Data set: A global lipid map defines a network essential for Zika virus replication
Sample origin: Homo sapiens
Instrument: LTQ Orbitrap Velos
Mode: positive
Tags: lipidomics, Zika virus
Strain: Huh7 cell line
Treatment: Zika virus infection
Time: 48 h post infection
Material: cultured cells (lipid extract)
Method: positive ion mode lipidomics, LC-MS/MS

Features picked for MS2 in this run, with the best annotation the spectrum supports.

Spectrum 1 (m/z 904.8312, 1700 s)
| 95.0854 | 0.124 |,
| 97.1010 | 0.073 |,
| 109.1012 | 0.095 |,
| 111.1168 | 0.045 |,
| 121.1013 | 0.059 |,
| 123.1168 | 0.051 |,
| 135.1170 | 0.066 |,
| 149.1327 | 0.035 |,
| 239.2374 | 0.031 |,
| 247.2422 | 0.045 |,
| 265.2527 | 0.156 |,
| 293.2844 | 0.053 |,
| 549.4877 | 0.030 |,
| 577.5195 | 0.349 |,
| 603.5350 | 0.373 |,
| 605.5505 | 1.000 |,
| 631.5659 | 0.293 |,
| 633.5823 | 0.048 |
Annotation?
Assigned ions: 605.5505 C39H73O4+, 603.5350 C39H71O4+. Lipid: TG 54:2 (C57H106O6, [M+NH4]+).

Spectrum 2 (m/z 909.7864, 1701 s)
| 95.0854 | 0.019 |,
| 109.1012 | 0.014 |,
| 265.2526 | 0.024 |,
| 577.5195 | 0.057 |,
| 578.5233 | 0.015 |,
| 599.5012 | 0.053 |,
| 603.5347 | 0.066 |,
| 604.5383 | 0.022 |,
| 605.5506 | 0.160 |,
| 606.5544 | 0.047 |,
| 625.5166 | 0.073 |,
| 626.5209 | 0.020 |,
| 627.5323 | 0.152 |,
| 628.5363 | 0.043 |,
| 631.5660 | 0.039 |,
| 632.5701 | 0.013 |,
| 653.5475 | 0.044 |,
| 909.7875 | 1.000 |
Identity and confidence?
Ion C57H106NaO6+, likely [M+Na]+ of C57H106O6; structure open. Class: Glycerolipids.

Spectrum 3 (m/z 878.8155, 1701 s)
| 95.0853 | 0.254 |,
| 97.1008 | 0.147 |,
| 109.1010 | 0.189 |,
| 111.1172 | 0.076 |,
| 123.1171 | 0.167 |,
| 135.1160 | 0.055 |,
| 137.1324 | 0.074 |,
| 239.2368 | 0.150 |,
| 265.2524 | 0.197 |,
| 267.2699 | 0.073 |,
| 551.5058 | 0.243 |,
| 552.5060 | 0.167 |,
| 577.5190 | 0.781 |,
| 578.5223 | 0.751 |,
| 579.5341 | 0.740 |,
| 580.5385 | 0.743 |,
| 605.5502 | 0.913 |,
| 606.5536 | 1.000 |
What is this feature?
Assigned ions: 605.5502 C39H73O4+, 579.5341 C37H71O4+, 577.5190 C37H69O4+. Level 3: TG 52:1 | C55H104O6 | [M+NH4]+.

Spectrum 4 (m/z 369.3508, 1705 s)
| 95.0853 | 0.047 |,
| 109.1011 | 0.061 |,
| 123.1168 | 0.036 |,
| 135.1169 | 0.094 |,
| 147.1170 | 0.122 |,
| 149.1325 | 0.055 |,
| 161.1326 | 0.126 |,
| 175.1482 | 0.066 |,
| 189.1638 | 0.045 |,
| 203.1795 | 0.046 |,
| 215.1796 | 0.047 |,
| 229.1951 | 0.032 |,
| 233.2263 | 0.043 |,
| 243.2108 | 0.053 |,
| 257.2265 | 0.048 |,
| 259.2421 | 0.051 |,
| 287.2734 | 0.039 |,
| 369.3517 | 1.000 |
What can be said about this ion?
Composition C27H45+; not identified further. Class: Steroids and steroid derivatives.

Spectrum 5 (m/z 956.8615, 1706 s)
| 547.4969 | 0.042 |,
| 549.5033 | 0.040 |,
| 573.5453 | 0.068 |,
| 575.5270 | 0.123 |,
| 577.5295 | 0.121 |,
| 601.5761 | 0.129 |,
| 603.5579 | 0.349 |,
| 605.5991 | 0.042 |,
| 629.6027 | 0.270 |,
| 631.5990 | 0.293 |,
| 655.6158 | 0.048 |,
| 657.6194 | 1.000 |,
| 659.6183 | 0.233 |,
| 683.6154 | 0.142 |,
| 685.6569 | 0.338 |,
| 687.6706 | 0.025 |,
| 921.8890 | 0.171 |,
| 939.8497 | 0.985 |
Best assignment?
Fragment formulas: 683.6154 C42H83O6+, 659.6183 C40H83O6+, 657.6194 C44H81O3+, 601.5761 C37H77O5+, 573.5453 C35H73O5+. Composition C61H114NO6+; not identified further. Class: Glycerolipids.

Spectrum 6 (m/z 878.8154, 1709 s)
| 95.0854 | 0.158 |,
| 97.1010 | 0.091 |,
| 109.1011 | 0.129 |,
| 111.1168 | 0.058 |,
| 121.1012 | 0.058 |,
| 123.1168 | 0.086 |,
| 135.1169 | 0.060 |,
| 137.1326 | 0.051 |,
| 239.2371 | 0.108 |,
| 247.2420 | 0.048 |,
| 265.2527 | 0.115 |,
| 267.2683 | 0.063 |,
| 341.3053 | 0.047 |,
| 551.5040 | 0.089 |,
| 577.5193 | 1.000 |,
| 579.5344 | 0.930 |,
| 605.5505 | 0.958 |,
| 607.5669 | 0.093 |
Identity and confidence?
Assigned ions: 605.5505 C39H73O4+, 579.5344 C37H71O4+, 577.5193 C37H69O4+, 95.0854 C7H11+. Level 3: TG 52:1 | C55H104O6 | [M+NH4]+.

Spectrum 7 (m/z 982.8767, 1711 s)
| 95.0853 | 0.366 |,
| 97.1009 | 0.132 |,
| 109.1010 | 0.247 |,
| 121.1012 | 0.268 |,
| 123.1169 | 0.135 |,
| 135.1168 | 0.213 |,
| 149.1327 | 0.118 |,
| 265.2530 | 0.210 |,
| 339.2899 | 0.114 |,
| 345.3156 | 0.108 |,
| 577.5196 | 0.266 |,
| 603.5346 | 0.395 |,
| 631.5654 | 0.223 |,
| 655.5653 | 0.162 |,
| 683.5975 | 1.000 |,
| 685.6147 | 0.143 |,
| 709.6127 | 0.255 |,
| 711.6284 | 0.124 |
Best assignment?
Level 3: TG 60:5 | C63H112O6 | [M+NH4]+.

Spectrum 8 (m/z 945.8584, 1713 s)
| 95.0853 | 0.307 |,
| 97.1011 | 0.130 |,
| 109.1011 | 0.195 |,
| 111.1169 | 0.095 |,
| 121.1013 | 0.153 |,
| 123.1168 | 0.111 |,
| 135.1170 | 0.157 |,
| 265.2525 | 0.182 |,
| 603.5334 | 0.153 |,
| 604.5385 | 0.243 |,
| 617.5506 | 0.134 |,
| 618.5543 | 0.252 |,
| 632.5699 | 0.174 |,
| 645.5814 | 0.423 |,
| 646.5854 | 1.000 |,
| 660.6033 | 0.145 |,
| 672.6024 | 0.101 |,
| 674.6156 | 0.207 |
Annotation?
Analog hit: TG 55:3 | [M+NH4]+ | delta +29.0265 | +CH3N. (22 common, 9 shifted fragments) Ion C59H113N2O6+, neutral C59H109NO6. The link is tentative.

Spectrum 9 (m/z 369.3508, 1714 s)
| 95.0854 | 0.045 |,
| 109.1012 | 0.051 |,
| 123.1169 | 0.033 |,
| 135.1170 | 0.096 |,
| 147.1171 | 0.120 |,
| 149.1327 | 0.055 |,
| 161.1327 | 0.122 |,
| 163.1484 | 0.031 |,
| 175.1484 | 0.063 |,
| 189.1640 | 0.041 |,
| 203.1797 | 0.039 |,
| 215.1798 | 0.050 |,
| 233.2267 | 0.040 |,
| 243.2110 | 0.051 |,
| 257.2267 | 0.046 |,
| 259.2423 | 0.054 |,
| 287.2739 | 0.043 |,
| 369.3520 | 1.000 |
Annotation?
Assigned ions: 161.1327 C12H17+, 147.1171 C11H15+, 135.1170 C10H15+. Composition C27H45+; not identified further. Class: Steroids and steroid derivatives.

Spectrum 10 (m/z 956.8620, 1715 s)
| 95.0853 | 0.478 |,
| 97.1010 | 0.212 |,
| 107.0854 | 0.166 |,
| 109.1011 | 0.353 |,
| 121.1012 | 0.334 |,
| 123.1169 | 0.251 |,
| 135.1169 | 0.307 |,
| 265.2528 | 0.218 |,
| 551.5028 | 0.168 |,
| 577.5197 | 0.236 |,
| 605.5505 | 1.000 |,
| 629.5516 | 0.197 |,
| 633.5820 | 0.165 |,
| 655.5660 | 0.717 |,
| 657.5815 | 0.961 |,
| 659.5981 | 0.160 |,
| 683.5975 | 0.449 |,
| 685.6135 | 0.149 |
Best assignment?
triacylglycerol; TG 58:4; C61H110O6; [M+NH4]+. Sum composition; the individual chains are not resolved.

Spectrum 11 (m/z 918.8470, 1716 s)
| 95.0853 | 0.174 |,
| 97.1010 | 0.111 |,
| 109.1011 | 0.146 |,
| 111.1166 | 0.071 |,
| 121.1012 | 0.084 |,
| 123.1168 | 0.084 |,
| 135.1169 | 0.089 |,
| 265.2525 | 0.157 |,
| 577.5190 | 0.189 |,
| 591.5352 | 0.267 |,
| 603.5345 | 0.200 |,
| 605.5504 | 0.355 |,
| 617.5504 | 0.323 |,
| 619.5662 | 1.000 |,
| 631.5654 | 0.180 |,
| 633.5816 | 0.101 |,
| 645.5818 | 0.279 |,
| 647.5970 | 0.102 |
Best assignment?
Peaks explained: 619.5662 C40H75O4+, 617.5504 C40H73O4+, 605.5504 C39H73O4+. [M+NH4]+ of TG 55:2, C58H108O6 (rule-based lipid annotation).

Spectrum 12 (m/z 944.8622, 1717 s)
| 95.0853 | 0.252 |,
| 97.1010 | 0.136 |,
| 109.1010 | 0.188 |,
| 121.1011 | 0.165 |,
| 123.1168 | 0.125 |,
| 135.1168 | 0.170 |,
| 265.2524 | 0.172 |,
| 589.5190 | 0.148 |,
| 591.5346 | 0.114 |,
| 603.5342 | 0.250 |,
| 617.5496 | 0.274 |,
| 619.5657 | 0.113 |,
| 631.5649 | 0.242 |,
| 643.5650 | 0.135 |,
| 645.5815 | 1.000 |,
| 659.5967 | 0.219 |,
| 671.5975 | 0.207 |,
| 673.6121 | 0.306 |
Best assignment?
Fragments: 673.6121 C44H81O4+, 645.5815 C42H77O4+, 631.5649 C41H75O4+, 617.5496 C40H73O4+, 603.5342 C39H71O4+, 95.0853 C7H11+. Level 3: TG 57:3 | C60H110O6 | [M+NH4]+. Only the total of carbons and double bonds is known.

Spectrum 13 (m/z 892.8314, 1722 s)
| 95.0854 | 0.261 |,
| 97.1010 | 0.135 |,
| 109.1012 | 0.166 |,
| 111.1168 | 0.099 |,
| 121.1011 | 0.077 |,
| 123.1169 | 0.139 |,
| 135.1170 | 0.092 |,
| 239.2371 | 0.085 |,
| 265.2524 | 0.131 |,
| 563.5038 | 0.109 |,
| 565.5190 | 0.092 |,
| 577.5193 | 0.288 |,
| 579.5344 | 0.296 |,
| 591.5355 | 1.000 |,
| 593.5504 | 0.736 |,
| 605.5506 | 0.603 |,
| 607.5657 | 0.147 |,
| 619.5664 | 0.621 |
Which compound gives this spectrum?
Level 3: TG 53:1 | C56H106O6 | [M+NH4]+.

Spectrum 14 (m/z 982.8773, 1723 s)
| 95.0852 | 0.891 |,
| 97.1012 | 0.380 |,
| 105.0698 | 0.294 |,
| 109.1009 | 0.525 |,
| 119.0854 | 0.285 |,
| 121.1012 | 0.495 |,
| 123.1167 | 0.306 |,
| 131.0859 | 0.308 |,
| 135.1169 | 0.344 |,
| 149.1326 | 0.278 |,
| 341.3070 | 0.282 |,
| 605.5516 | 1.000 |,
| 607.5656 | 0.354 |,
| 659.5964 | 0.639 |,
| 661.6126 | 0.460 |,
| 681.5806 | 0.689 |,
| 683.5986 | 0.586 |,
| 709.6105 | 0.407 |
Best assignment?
Main product ions: 681.5806 C45H77O4+, 659.5964 C43H79O4+, 605.5516 C39H73O4+, 95.0852 C7H11+. Composition C63H116NO6+; not identified further. Class: Glycerolipids.

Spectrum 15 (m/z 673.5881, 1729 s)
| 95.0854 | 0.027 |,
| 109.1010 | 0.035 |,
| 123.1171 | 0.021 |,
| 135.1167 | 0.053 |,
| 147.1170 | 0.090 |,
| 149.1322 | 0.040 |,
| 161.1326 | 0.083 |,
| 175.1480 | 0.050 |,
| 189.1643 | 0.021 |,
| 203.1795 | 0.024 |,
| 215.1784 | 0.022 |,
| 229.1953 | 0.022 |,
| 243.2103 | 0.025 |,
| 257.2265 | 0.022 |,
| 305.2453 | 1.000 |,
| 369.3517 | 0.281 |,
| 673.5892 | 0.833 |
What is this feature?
Main product ions: 369.3517 C27H45+, 305.2453 C18H34NaO2+, 175.1480 C13H19+, 161.1326 C12H17+, 147.1170 C11H15+, 135.1167 C10H15+. Ion C45H78NaO2+, likely [M+Na]+ of C45H78O2; structure open. Class: Steroids and steroid derivatives.

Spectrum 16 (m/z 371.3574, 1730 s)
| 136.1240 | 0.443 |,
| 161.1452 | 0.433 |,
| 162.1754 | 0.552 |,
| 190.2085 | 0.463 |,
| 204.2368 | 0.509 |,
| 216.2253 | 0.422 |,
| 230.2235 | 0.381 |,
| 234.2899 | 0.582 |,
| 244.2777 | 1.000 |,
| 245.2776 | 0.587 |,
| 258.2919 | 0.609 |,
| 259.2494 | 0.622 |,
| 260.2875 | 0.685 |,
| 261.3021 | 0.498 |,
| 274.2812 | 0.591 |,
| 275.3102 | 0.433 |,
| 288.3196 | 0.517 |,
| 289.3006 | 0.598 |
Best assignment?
No confident match or formula.

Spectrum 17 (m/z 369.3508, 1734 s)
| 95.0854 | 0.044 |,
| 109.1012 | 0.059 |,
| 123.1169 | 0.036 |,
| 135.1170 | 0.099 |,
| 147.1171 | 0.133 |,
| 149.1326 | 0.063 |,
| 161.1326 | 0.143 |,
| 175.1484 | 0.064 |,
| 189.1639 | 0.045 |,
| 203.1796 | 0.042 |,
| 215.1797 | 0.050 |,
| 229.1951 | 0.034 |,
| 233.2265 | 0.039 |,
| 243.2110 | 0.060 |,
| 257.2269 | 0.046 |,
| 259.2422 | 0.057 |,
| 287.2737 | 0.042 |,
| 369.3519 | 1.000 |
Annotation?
Composition C27H45+; not identified further. Class: Steroids and steroid derivatives.

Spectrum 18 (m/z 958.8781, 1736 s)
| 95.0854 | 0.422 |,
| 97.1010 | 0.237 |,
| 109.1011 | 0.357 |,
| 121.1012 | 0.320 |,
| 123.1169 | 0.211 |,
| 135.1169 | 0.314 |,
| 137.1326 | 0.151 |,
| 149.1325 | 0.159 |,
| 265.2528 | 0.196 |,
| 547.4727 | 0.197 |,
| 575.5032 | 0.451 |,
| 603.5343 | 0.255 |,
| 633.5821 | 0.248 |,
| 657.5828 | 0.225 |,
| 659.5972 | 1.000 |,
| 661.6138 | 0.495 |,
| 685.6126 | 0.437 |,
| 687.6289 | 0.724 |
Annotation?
Level 3: TG 58:3 | C61H112O6 | [M+NH4]+.

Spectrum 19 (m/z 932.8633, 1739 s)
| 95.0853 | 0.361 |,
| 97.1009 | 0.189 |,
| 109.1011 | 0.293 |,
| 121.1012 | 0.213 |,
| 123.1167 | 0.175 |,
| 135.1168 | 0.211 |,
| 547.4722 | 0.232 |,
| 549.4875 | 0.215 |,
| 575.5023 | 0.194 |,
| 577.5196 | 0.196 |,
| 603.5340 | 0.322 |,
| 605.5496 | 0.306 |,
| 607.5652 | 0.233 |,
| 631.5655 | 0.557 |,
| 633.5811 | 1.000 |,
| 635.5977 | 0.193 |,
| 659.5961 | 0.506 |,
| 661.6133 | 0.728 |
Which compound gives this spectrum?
[M+NH4]+ of TG 56:2, C59H110O6 (rule-based lipid annotation).

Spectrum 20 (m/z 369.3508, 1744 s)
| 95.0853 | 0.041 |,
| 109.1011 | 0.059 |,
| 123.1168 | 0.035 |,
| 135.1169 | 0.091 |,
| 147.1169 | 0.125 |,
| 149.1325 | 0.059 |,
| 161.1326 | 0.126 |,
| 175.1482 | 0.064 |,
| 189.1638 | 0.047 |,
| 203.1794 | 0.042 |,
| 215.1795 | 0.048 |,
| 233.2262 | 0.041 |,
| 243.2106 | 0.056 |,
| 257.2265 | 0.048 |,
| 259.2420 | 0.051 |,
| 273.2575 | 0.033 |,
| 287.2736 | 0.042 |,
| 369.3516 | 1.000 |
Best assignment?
Composition C27H45+; not identified further. Class: Steroids and steroid derivatives.

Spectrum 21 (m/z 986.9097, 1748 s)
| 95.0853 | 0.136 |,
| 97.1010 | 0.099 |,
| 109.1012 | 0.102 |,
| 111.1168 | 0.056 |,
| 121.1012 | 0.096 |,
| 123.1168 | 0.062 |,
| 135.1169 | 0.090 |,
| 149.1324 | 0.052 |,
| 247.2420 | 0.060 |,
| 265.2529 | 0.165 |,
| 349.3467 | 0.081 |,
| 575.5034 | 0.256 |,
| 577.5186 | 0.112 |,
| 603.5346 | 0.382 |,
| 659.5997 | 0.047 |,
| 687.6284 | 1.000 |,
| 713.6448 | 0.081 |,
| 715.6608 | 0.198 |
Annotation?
[M+NH4]+ of TG 60:3, C63H116O6 (rule-based lipid annotation).

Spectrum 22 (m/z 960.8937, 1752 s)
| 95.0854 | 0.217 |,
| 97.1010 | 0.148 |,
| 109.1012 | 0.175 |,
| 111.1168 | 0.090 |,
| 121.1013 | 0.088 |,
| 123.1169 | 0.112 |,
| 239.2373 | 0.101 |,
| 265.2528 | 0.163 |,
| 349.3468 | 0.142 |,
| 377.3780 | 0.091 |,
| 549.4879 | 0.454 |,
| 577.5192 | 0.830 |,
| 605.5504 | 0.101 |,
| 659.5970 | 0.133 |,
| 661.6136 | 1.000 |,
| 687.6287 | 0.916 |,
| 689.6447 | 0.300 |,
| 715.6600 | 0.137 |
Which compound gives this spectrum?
Fragment formulas: 687.6287 C45H83O4+, 661.6136 C43H81O4+, 577.5192 C37H69O4+. [M+NH4]+ of TG 58:2, C61H114O6 (rule-based lipid annotation).

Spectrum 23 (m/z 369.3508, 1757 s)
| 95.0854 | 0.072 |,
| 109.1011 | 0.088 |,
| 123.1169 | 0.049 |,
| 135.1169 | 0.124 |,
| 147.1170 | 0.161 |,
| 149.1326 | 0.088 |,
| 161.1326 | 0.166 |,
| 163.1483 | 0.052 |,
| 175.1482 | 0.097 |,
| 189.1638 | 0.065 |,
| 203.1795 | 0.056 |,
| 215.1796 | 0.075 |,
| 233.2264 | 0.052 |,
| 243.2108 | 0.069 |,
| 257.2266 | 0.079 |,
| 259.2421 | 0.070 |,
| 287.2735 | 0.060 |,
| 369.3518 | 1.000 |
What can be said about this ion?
Fragments: 161.1326 C12H17+, 147.1170 C11H15+, 135.1169 C10H15+. Composition C27H45+; not identified further. Class: Steroids and steroid derivatives.

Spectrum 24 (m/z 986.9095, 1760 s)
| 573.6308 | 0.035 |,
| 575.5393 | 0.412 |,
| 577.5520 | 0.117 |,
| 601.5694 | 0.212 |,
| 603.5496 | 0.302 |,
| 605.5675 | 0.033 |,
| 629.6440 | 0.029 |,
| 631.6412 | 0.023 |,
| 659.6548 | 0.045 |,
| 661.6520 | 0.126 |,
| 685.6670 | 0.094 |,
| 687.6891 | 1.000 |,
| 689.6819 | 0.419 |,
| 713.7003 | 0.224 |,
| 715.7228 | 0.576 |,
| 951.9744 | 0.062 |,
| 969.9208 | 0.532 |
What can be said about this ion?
Composition C63H120NO6+; not identified further.

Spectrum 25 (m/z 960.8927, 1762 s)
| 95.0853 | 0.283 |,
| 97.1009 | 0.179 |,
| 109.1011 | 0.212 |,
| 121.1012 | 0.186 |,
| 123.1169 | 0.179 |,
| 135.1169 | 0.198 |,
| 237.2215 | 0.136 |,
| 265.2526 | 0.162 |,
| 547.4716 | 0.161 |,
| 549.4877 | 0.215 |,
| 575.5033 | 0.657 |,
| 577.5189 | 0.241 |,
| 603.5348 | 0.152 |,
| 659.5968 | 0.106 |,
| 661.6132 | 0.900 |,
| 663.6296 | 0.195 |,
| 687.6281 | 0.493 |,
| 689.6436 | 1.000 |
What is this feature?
Level 3: TG 58:2 | C61H114O6 | [M+NH4]+.

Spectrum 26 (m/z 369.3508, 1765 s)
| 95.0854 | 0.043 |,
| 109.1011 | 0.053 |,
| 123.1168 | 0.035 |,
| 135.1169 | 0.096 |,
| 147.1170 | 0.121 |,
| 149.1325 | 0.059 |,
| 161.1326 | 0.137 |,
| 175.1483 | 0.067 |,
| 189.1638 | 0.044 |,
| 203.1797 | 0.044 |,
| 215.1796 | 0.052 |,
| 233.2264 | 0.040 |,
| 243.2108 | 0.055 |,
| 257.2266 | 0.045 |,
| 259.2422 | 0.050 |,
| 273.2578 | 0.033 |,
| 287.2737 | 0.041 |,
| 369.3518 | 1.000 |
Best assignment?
Composition C27H45+; not identified further. Class: Steroids and steroid derivatives.

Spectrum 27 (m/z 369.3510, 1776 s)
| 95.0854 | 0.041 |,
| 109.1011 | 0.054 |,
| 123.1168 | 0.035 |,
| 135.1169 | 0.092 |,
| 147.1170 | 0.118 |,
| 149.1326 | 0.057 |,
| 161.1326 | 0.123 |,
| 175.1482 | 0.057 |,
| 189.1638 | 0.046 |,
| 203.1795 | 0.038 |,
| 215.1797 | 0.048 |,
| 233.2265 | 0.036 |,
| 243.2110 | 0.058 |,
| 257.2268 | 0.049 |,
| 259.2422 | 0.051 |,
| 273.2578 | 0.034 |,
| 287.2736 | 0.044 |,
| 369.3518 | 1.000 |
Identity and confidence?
Composition C27H45+; not identified further. Class: Steroids and steroid derivatives.

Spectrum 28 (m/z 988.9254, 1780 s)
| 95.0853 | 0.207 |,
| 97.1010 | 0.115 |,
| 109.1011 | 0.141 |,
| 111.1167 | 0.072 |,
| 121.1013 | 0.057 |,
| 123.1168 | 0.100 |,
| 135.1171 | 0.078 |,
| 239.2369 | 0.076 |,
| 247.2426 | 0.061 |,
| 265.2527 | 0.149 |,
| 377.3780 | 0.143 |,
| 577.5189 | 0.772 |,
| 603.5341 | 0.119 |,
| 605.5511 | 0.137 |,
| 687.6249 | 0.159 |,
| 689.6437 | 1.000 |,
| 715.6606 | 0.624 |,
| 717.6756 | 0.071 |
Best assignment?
Peaks explained: 715.6606 C47H87O4+, 689.6437 C45H85O4+, 577.5189 C37H69O4+, 377.3780 C26H49O+, 265.2527 C18H33O+, 95.0853 C7H11+. Lipid: TG 60:2 (C63H118O6, [M+NH4]+).

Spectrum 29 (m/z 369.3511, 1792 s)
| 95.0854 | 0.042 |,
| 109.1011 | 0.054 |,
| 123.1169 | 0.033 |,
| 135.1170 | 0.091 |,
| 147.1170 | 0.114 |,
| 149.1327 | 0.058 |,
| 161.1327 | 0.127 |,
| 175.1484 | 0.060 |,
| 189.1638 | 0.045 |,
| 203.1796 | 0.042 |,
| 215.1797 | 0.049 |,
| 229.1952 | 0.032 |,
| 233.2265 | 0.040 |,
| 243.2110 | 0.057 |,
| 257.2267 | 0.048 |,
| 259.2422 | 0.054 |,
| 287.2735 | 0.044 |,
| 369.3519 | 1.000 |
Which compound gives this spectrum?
Composition C27H45+; not identified further. Class: Steroids and steroid derivatives.
